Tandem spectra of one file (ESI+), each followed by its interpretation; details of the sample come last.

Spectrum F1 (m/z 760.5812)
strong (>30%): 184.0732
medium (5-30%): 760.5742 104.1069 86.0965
Level 3: PC 34:1 | C42H82NO8P | [M+H]+. Sum composition; the individual chains are not resolved. RT 10.1 min.
Fragment ions: 184.0732: C5H15NO4P+; 104.1069: C5H14NO+; 86.0965: C5H12N+

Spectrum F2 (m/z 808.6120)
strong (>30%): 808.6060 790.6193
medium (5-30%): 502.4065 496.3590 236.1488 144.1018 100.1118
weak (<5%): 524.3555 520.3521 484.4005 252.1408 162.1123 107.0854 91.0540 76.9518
DGTS or DGTA betaine lipid; DGTS 40:8; C50H81NO7; [M+H]+. RT 10.2 min.
Fragment ions: 808.6060: precursor; 484.4005: C28H54NO5+; 236.1488: C10H22NO5+; 162.1123: C7H16NO3+; 144.1018: C7H14NO2+; 107.0854: C8H11+; 100.1118: C6H14N+; 91.0540: C7H7+

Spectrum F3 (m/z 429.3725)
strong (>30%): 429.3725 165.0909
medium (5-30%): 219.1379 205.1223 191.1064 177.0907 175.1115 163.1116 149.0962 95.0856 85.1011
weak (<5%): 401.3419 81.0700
Ion formula C29H49O2+; adduct and structure open. Class: Prenol lipids. RT 10.3 min.
Fragment ions: 429.3725: precursor; 401.3419: C27H45O2+ (loss of C2H4); 219.1379: C14H19O2+; 205.1223: C13H17O2+; 191.1064: C12H15O2+; 177.0907: C11H13O2+; 175.1115: C12H15O+; 165.0909: C10H13O2+; 163.1116: C11H15O+; 149.0962: C10H13O+; 95.0856: C7H11+; 85.1011: C6H13+; 81.0700: C6H9+

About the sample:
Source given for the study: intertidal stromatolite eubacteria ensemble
Acquired on: Q Exactive
Preparation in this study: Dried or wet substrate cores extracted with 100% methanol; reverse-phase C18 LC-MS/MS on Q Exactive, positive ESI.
Run details: material: stromatolite substrate core; extract: methanol (100%); core depth: top; method: C18 reverse phase, positive ESI, Q Exactive
Study: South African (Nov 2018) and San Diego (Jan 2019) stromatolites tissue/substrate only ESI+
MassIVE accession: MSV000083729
